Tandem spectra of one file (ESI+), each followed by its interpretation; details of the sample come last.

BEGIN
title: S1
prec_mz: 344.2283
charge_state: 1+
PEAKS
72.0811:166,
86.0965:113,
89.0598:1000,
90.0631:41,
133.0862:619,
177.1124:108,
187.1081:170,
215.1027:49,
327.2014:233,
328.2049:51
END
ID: heptaethylene glycol, OCCOCCOCCOCCOCCOCCOCCO; C14H30O8, [M+NH4]+. No standard was run. Retention 133 s.
Candidates for C14H30O8 [M+NH4]+, with the chance of each: heptaethylene glycol, OCCOCCOCCOCCOCCOCCOCCO 0.94; none of these 0.06
Fragment ions: m/z 89.0598 C4H9O2+ from *CCOCCO; m/z 133.0862 C6H13O3+ from *CCOCCOCCO; m/z 177.1124 C8H17O4+ from *CCOCCOCCOCCO; m/z 327.2014 C14H31O8+

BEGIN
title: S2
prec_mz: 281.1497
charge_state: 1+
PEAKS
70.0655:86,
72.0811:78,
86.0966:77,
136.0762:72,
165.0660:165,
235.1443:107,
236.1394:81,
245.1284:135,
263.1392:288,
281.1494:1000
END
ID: Likely formula C14H20N2O4 ([M+H]+, ion C14H21N2O4+). Retention 128 s.
Candidates for C14H20N2O4 [M+H]+, with the chance of each: CCC(C)C(N=Cc1c(CO)cnc(C)c1O)C(=O)O 0.39; Cc1ncc(CO)c(C=NCCCCCC(=O)O)c1O 0.09; Cc1ncc(CO)c(C=NC(CC(C)C)C(=O)O)c1O 0.08; none of these 0.44
Fragment ions: m/z 70.0655 C4H8N+; m/z 72.0811 C4H10N+; m/z 86.0966 C5H12N+; m/z 136.0762 C8H10NO+; m/z 165.0660 C8H9N2O2+; m/z 235.1443 C13H19N2O2+; m/z 245.1284 C14H17N2O2+; m/z 263.1392 C14H19N2O3+; m/z 281.1494 precursor

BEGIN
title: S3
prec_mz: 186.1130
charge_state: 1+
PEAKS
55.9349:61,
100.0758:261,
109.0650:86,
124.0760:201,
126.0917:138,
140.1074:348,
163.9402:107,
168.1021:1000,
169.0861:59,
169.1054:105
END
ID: Likely formula C9H15NO3 ([M+H]+, ion C9H16NO3+). Retention 120 s.
Fragment ions: m/z 100.0758 C5H10NO+; m/z 109.0650 C7H9O+; m/z 124.0760 C7H10NO+; m/z 126.0917 C7H12NO+; m/z 140.1074 C8H14NO+; m/z 168.1021 C9H14NO2+; m/z 169.0861 C9H13O3+

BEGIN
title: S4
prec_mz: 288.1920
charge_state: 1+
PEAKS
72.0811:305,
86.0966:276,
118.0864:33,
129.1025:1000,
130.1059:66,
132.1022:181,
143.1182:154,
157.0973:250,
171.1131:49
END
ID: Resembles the [M+H]+ spectrum of ValylIsoleucine (CCC(C)C(NC(=O)C(N)C(C)C)C(=O)O, m/z 231.1703); the precursor differs by +C2H3NO. Formula C13H25N3O4, [M+H]+. The scaffold is a hypothesis. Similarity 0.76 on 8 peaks. Retention 128 s.
Fragment ions: m/z 72.0811 C4H10N+; m/z 86.0966 C5H12N+; m/z 129.1025 C6H13N2O+; m/z 132.1022 C6H14NO2+; m/z 143.1182 C7H15N2O+

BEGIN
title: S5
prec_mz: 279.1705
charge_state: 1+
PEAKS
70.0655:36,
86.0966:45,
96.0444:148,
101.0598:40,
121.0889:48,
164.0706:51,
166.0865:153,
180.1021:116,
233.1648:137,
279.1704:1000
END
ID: Composition C15H23N2O3+; not identified further. Retention 137 s.
Fragment ions: m/z 70.0655 C4H8N+; m/z 86.0966 C5H12N+; m/z 96.0444 C5H6NO+; m/z 101.0598 C5H9O2+; m/z 121.0889 C8H11N+•; m/z 164.0706 C9H10NO2+; m/z 166.0865 C9H12NO2+; m/z 180.1021 C10H14NO2+; m/z 233.1648 C14H21N2O+; m/z 279.1704 precursor

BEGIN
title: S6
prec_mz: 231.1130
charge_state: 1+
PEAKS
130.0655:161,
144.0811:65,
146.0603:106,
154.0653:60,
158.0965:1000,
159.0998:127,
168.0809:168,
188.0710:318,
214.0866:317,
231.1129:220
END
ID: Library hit: Tetrahydroharman-3-carboxylic acid; C13H14N2O2; [M+H]+; CC1NC(C(=O)O)Cc2c1[nH]c1ccccc21. Retention 123 s.
Fragment ions: m/z 130.0655 C9H8N+ indolylmethyl (quinolinium); m/z 144.0811 C10H10N+; m/z 146.0603 C9H8NO+; m/z 154.0653 C11H8N+; m/z 158.0965 C11H12N+; m/z 168.0809 C12H10N+; m/z 188.0710 C11H10NO2+; m/z 214.0866 C13H12NO2+; m/z 231.1129 precursor

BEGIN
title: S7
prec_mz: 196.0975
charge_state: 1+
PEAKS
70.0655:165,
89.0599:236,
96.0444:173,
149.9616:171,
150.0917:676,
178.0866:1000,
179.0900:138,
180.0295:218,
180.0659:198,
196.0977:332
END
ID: Composition C10H14NO3+; not identified further. Retention 117 s.
Fragment ions: m/z 70.0655 C4H8N+; m/z 89.0599 C4H9O2+; m/z 96.0444 C5H6NO+; m/z 150.0917 C9H12NO+; m/z 178.0866 C10H12NO2+; m/z 180.0659 C9H10NO3+; m/z 196.0977 precursor

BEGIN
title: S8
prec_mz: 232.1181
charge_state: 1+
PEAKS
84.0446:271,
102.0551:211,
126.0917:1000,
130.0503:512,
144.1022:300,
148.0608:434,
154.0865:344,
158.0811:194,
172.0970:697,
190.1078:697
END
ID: Likely formula C10H17NO5 ([M+H]+, ion C10H18NO5+). Retention 119 s.
Fragment ions: m/z 84.0446 C4H6NO+; m/z 102.0551 C4H8NO2+; m/z 126.0917 C7H12NO+; m/z 130.0503 C5H8NO3+; m/z 144.1022 C7H14NO2+; m/z 148.0608 C5H10NO4+; m/z 154.0865 C8H12NO2+; m/z 158.0811 C7H12NO3+; m/z 172.0970 C8H14NO3+; m/z 190.1078 C8H16NO4+

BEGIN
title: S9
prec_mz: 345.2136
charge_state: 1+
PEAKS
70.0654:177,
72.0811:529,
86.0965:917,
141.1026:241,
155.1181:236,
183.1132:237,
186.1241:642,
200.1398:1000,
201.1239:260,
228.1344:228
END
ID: Likely formula C15H28N4O5 ([M+H]+, ion C15H29N4O5+). Retention 126 s.
Fragment ions: m/z 70.0654 C4H8N+; m/z 72.0811 C4H10N+; m/z 86.0965 C5H12N+; m/z 141.1026 C7H13N2O+; m/z 155.1181 C8H15N2O+; m/z 183.1132 C9H15N2O2+; m/z 186.1241 C8H16N3O2+; m/z 200.1398 C9H18N3O2+; m/z 201.1239 C9H17N2O3+; m/z 228.1344 C10H18N3O3+

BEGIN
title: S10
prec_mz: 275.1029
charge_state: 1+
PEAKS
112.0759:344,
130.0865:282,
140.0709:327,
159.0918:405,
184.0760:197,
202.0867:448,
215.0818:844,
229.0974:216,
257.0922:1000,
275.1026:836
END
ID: Likely formula C14H14N2O4 ([M+H]+, ion C14H15N2O4+). Retention 147 s.
Candidates for C14H14N2O4 [M+H]+, with the chance of each: O=C(O)CC1NC(C(=O)O)Cc2c1[nH]c1ccccc21 (in silico) 0.10; CC1(C(=O)O)NC(C(=O)O)Cc2c1[nH]c1ccccc21 0.08; none of these 0.82
Fragment ions: m/z 112.0759 C6H10NO+; m/z 140.0709 C7H10NO2+; m/z 159.0918 C10H11N2+; m/z 184.0760 C12H10NO+; m/z 202.0867 C12H12NO2+; m/z 215.0818 C12H11N2O2+; m/z 229.0974 C13H13N2O2+; m/z 257.0922 C14H13N2O3+; m/z 275.1026 precursor

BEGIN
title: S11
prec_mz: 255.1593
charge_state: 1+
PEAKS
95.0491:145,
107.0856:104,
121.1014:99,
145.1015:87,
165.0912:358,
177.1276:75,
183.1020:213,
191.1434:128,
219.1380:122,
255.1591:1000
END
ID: The ion is best explained as C14H23O4+. Retention 133 s.
Fragment ions: m/z 95.0491 C6H7O+; m/z 107.0856 C8H11+; m/z 121.1014 C9H13+; m/z 145.1015 C11H13+; m/z 165.0912 C10H13O2+; m/z 177.1276 C12H17O+; m/z 183.1020 C10H15O3+; m/z 191.1434 C13H19O+; m/z 219.1380 C14H19O2+; m/z 255.1591 precursor

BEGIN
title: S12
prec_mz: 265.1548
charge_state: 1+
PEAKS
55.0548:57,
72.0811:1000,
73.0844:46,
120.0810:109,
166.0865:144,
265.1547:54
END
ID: [M+H]+ of Valylphenylalanine (C14H20N2O3); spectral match. CC(C)C(N)C(=O)NC(Cc1ccccc1)C(=O)O. Retention 120 s.
Fragment ions: m/z 55.0548 C4H7+; m/z 72.0811 C4H10N+ valine immonium; m/z 120.0810 C8H10N+ phenylalanine immonium; m/z 166.0865 C9H12NO2+ from *NC(Cc1ccccc1)C(=O)O; m/z 265.1547 precursor

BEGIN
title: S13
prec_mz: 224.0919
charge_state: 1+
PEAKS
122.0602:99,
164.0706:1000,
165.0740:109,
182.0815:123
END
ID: Likely formula C11H13NO4 ([M+H]+, ion C11H14NO4+). Retention 139 s.
Candidates for C11H13NO4 [M+H]+, with the chance of each: 3-(3-acetamido-4-hydroxyphenyl)propanoic acid, CC(=O)Nc1cc(CCC(=O)O)ccc1O 0.26; none of these 0.74
Fragment ions: m/z 122.0602 C7H8NO+; m/z 164.0706 C9H10NO2+; m/z 182.0815 C9H12NO3+

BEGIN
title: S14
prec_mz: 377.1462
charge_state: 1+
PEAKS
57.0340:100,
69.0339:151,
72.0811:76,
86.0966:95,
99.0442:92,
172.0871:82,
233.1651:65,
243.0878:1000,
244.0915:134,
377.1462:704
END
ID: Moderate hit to Riboflavin, Cc1cc2nc3c(=O)[nH]c(=O)nc-3n(CC(O)C(O)C(O)CO)c2cc1C; C17H20N4O6 as [M+H]+. The formula is firmer than the structure. Retention 146 s.
Fragment ions: m/z 57.0340 C3H5O+; m/z 69.0339 C4H5O+; m/z 99.0442 C5H7O2+; m/z 172.0871 C10H10N3+; m/z 243.0878 C12H11N4O2+; m/z 377.1462 precursor

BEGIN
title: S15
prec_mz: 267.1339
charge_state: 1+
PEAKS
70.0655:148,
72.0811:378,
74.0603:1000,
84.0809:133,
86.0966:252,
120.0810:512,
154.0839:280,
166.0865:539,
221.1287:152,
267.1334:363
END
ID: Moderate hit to H-Thr-Phe-OH, CC(O)C(N)C(=O)NC(Cc1ccccc1)C(=O)O; C13H18N2O4 as [M+H]+. The formula is firmer than the structure. Retention 125 s.
Fragment ions: m/z 70.0655 C4H8N+; m/z 72.0811 C4H10N+; m/z 74.0603 C3H8NO+; m/z 84.0809 C5H10N+; m/z 86.0966 C5H12N+; m/z 120.0810 C8H10N+; m/z 166.0865 C9H12NO2+; m/z 221.1287 C12H17N2O2+; m/z 267.1334 precursor

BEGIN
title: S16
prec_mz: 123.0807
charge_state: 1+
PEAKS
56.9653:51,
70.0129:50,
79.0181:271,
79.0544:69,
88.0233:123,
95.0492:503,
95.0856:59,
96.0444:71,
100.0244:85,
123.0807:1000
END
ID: Likely formula C8H10O ([M+H]+, ion C8H11O+). Retention 123 s.
Fragment ions: m/z 79.0181 C5H3O+; m/z 79.0544 C6H7+; m/z 95.0492 C6H7O+; m/z 95.0856 C7H11+; m/z 123.0807 precursor

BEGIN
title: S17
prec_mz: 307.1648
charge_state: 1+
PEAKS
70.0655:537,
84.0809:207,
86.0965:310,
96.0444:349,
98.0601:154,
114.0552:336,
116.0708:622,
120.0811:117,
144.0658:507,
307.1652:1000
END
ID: Composition C16H23N2O4+; not identified further. Retention 128 s.
Fragment ions: m/z 70.0655 C4H8N+; m/z 84.0809 C5H10N+; m/z 86.0965 C5H12N+; m/z 96.0444 C5H6NO+; m/z 98.0601 C5H8NO+; m/z 114.0552 C5H8NO2+; m/z 116.0708 C5H10NO2+; m/z 120.0811 C8H10N+; m/z 144.0658 C6H10NO3+; m/z 307.1652 precursor

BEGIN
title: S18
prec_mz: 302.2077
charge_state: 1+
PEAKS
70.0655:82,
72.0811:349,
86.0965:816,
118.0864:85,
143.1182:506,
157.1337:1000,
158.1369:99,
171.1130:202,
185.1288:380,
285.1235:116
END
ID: Likely formula C14H27N3O4 ([M+H]+, ion C14H28N3O4+). Retention 130 s.
Fragment ions: m/z 70.0655 C4H8N+; m/z 72.0811 C4H10N+; m/z 86.0965 C5H12N+; m/z 118.0864 C5H12NO2+; m/z 143.1182 C7H15N2O+; m/z 157.1337 C8H17N2O+; m/z 171.1130 C8H15N2O2+; m/z 185.1288 C9H17N2O2+

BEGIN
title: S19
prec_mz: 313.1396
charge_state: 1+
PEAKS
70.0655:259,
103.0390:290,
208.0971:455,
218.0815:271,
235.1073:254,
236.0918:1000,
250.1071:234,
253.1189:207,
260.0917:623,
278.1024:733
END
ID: Composition C14H21N2O6+; not identified further. Retention 122 s.
Fragment ions: m/z 70.0655 C4H8N+; m/z 103.0390 C4H7O3+; m/z 208.0971 C11H14NO3+; m/z 218.0815 C12H12NO3+; m/z 235.1073 C12H15N2O3+; m/z 236.0918 C12H14NO4+; m/z 250.1071 C13H16NO4+; m/z 253.1189 C12H17N2O4+; m/z 260.0917 C14H14NO4+; m/z 278.1024 C14H16NO5+

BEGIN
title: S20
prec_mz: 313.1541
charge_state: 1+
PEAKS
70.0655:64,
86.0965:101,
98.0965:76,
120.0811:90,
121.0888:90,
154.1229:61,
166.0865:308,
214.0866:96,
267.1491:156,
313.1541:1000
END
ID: Likely formula C18H20N2O3 ([M+H]+, ion C18H21N2O3+). Retention 146 s.
Candidates for C18H20N2O3 [M+H]+, with the chance of each: Phe-Phe, NC(Cc1ccccc1)C(=O)NC(Cc1ccccc1)C(=O)O 0.14; none of these 0.86
Fragment ions: m/z 70.0655 C4H8N+; m/z 86.0965 C5H12N+; m/z 98.0965 C6H12N+; m/z 120.0811 C8H10N+; m/z 121.0888 C8H11N+•; m/z 154.1229 C9H16NO+; m/z 166.0865 C9H12NO2+; m/z 214.0866 C13H12NO2+; m/z 267.1491 C17H19N2O+; m/z 313.1541 precursor

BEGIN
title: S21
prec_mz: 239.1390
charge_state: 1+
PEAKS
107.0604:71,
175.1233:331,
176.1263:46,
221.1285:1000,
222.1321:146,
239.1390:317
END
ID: Likely formula C12H18N2O3 ([M+H]+, ion C12H19N2O3+). Retention 129 s.
Fragment ions: m/z 107.0604 C6H7N2+; m/z 175.1233 C11H15N2+; m/z 221.1285 C12H17N2O2+; m/z 239.1390 precursor

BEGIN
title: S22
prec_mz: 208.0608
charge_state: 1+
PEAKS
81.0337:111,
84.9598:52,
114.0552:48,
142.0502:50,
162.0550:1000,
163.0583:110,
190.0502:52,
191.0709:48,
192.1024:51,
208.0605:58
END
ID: Composition C10H10NO4+; not identified further. Retention 127 s.
Fragment ions: m/z 81.0337 C5H5O+; m/z 142.0502 C6H8NO3+; m/z 162.0550 C9H8NO2+; m/z 190.0502 C10H8NO3+; m/z 208.0605 precursor

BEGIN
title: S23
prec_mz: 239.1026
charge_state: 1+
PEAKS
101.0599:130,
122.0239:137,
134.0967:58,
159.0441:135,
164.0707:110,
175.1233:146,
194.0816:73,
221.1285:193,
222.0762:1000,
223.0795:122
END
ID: Composition C11H15N2O4+; not identified further. Retention 140 s.
Fragment ions: m/z 101.0599 C5H9O2+; m/z 122.0239 C6H4NO2+; m/z 134.0967 C9H12N+; m/z 159.0441 C10H7O2+; m/z 164.0707 C9H10NO2+; m/z 194.0816 C10H12NO3+; m/z 222.0762 C11H12NO4+

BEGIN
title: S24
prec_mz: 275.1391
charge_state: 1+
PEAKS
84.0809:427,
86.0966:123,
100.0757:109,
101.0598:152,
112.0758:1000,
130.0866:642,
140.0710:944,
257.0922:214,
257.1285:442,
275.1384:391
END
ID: Likely formula C15H18N2O3 ([M+H]+, ion C15H19N2O3+). Retention 145 s.
Fragment ions: m/z 84.0809 C5H10N+; m/z 86.0966 C5H12N+; m/z 100.0757 C5H10NO+; m/z 101.0598 C5H9O2+; m/z 112.0758 C6H10NO+; m/z 130.0866 C6H12NO2+; m/z 140.0710 C7H10NO2+; m/z 257.1285 C15H17N2O2+; m/z 275.1384 precursor

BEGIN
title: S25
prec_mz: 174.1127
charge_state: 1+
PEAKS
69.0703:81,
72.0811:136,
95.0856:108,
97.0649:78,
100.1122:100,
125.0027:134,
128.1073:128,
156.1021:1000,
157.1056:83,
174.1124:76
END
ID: Likely formula C8H15NO3 ([M+H]+, ion C8H16NO3+). Retention 124 s.
Fragment ions: m/z 69.0703 C5H9+; m/z 72.0811 C4H10N+; m/z 95.0856 C7H11+; m/z 97.0649 C6H9O+; m/z 100.1122 C6H14N+; m/z 128.1073 C7H14NO+; m/z 156.1021 C8H14NO2+; m/z 174.1124 precursor

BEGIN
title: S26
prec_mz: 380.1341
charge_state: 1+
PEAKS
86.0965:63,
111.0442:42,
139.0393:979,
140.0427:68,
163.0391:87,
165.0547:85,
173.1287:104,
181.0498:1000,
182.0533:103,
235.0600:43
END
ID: Likely formula C18H18O8 ([M+NH4]+, ion C18H22NO8+). Retention 126 s.
Fragment ions: m/z 111.0442 C6H7O2+; m/z 139.0393 C7H7O3+; m/z 163.0391 C9H7O3+; m/z 165.0547 C9H9O3+; m/z 181.0498 C9H9O4+; m/z 235.0600 C12H11O5+

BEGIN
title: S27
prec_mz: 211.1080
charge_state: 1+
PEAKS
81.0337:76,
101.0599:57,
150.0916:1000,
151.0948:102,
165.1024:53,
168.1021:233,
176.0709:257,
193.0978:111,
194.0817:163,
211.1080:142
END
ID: Likely formula C10H14N2O3 ([M+H]+, ion C10H15N2O3+). Retention 125 s.
Candidates for C10H14N2O3 [M+H]+, with the chance of each: NC(=O)c1ccn(CCCCC(=O)O)c1 (in silico) 0.10; none of these 0.90
Fragment ions: m/z 81.0337 C5H5O+; m/z 101.0599 C5H9O2+; m/z 150.0916 C9H12NO+; m/z 165.1024 C9H13N2O+; m/z 168.1021 C9H14NO2+; m/z 176.0709 C10H10NO2+; m/z 193.0978 C10H13N2O2+; m/z 194.0817 C10H12NO3+; m/z 211.1080 precursor

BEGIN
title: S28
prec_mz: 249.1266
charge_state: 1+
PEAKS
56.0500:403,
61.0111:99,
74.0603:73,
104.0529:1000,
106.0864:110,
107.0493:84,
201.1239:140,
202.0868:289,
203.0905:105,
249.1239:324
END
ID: Likely formula C10H20N2O3S ([M+H]+, ion C10H21N2O3S+). Retention 134 s.
Candidates for C10H20N2O3S [M+H]+, with the chance of each: met-val, CSCCC(N)C(=O)NC(C(=O)O)C(C)C 0.31; none of these 0.69
Fragment ions: m/z 56.0500 C3H6N+; m/z 61.0111 C2H5S+; m/z 74.0603 C3H8NO+; m/z 104.0529 C4H10NS+; m/z 106.0864 C4H12NO2+; m/z 107.0493 C7H7O+; m/z 201.1239 C9H17N2O3+

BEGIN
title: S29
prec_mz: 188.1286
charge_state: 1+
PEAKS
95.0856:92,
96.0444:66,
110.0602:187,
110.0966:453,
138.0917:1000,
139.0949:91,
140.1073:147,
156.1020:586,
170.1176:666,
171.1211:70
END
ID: Likely formula C9H17NO3 ([M+H]+, ion C9H18NO3+). Retention 133 s.
Fragment ions: m/z 95.0856 C7H11+; m/z 96.0444 C5H6NO+; m/z 110.0602 C6H8NO+; m/z 110.0966 C7H12N+; m/z 138.0917 C8H12NO+; m/z 140.1073 C8H14NO+; m/z 156.1020 C8H14NO2+; m/z 170.1176 C9H16NO2+

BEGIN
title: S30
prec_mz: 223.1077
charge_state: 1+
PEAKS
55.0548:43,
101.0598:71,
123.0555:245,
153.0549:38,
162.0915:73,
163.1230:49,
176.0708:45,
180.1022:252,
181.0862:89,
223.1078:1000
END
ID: Composition C11H15N2O3+; not identified further. Retention 120 s.
Fragment ions: m/z 55.0548 C4H7+; m/z 101.0598 C5H9O2+; m/z 123.0555 C6H7N2O+; m/z 153.0549 C8H9O3+; m/z 162.0915 C10H12NO+; m/z 176.0708 C10H10NO2+; m/z 180.1022 C10H14NO2+; m/z 181.0862 C10H13O3+; m/z 223.1078 precursor

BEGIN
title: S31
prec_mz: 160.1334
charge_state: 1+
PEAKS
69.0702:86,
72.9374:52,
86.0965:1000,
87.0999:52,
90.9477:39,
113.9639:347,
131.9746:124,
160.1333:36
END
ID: Composition C8H18NO2+; not identified further. Retention 116 s.
Fragment ions: m/z 69.0702 C5H9+; m/z 86.0965 C5H12N+; m/z 160.1333 precursor

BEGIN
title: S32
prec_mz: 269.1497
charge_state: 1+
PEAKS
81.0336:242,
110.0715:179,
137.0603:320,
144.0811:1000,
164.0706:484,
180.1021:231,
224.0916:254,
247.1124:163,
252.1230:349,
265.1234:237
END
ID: Ion formula probably C13H21N2O4+. Retention 147 s.
Fragment ions: m/z 81.0336 C5H5O+; m/z 137.0603 C8H9O2+; m/z 144.0811 C10H10N+; m/z 164.0706 C9H10NO2+; m/z 180.1021 C10H14NO2+; m/z 224.0916 C11H14NO4+; m/z 252.1230 C13H18NO4+

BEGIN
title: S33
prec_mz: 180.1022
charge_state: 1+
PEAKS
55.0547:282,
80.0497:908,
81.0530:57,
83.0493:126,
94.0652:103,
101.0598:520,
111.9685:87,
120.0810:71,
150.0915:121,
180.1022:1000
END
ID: Composition C10H14NO2+; not identified further. Retention 137 s.
Fragment ions: m/z 55.0547 C4H7+; m/z 80.0497 C5H6N+; m/z 83.0493 C5H7O+; m/z 94.0652 C6H8N+; m/z 101.0598 C5H9O2+; m/z 120.0810 C8H10N+; m/z 150.0915 C9H12NO+; m/z 180.1022 precursor

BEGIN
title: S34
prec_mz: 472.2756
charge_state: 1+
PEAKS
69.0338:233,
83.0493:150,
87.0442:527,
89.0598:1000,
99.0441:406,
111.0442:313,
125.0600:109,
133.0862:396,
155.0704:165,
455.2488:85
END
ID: Likely formula C20H38O11 ([M+NH4]+, ion C20H42NO11+). Retention 148 s.
Candidates for C20H38O11 [M+NH4]+, with the chance of each: OCCOCCOCCOCCOC1COC2C(OCCOCCOCCO)COC12 (in silico) 0.12; OCCOCCOCCOCCOC=COC=COCCOCCOCCOCCO (in silico) 0.03; none of these 0.85
Fragment ions: m/z 69.0338 C4H5O+; m/z 83.0493 C5H7O+; m/z 87.0442 C4H7O2+; m/z 89.0598 C4H9O2+; m/z 99.0441 C5H7O2+; m/z 111.0442 C6H7O2+; m/z 125.0600 C7H9O2+; m/z 133.0862 C6H13O3+; m/z 155.0704 C8H11O3+; m/z 455.2488 C20H39O11+

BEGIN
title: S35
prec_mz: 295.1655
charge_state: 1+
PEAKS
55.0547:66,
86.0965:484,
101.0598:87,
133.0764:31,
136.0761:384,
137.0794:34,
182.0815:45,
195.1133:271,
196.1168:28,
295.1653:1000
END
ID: Likely formula C15H22N2O4 ([M+H]+, ion C15H23N2O4+). Retention 129 s.
Fragment ions: m/z 55.0547 C4H7+; m/z 86.0965 C5H12N+; m/z 101.0598 C5H9O2+; m/z 133.0764 C8H9N2+; m/z 136.0761 C8H10NO+; m/z 182.0815 C9H12NO3+; m/z 195.1133 C10H15N2O2+; m/z 295.1653 precursor

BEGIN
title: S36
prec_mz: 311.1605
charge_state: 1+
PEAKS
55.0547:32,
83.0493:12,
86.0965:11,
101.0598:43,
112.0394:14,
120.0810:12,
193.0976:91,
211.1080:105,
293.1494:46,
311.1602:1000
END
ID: Ion formula probably C15H23N2O5+. Retention 135 s.
Candidates for C15H22N2O5 [M+H]+, with the chance of each: 5-[[3-(4-carboxybutoxy)-2-pyridinyl]amino]pentanoic acid, O=C(O)CCCCNc1ncccc1OCCCCC(=O)O 0.31; O=C(O)CCCCN(CCCCC(=O)O)c1ncccc1O (in silico) 0.03; none of these 0.66
Fragment ions: m/z 55.0547 C4H7+; m/z 83.0493 C5H7O+; m/z 86.0965 C5H12N+; m/z 101.0598 C5H9O2+; m/z 112.0394 C5H6NO2+; m/z 120.0810 C8H10N+; m/z 193.0976 C10H13N2O2+; m/z 211.1080 C10H15N2O3+; m/z 293.1494 C15H21N2O4+; m/z 311.1602 precursor

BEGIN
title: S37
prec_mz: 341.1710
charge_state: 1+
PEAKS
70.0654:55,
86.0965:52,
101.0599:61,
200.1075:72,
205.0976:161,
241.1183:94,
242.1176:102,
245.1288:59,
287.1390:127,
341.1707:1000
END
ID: Likely formula C16H24N2O6 ([M+H]+, ion C16H25N2O6+). Retention 132 s.
Fragment ions: m/z 70.0654 C4H8N+; m/z 86.0965 C5H12N+; m/z 101.0599 C5H9O2+; m/z 200.1075 C13H14NO+; m/z 205.0976 C11H13N2O2+; m/z 241.1183 C11H17N2O4+; m/z 242.1176 C15H16NO2+; m/z 245.1288 C14H17N2O2+; m/z 287.1390 C16H19N2O3+; m/z 341.1707 precursor

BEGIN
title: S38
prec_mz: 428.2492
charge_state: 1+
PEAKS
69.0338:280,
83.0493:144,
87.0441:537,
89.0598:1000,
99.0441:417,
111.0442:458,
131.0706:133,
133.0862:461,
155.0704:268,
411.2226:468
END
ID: Composition C18H38NO10+; not identified further. Retention 142 s.
Fragment ions: m/z 69.0338 C4H5O+; m/z 83.0493 C5H7O+; m/z 87.0441 C4H7O2+; m/z 89.0598 C4H9O2+; m/z 99.0441 C5H7O2+; m/z 111.0442 C6H7O2+; m/z 131.0706 C6H11O3+; m/z 133.0862 C6H13O3+; m/z 155.0704 C8H11O3+; m/z 411.2226 C18H35O10+
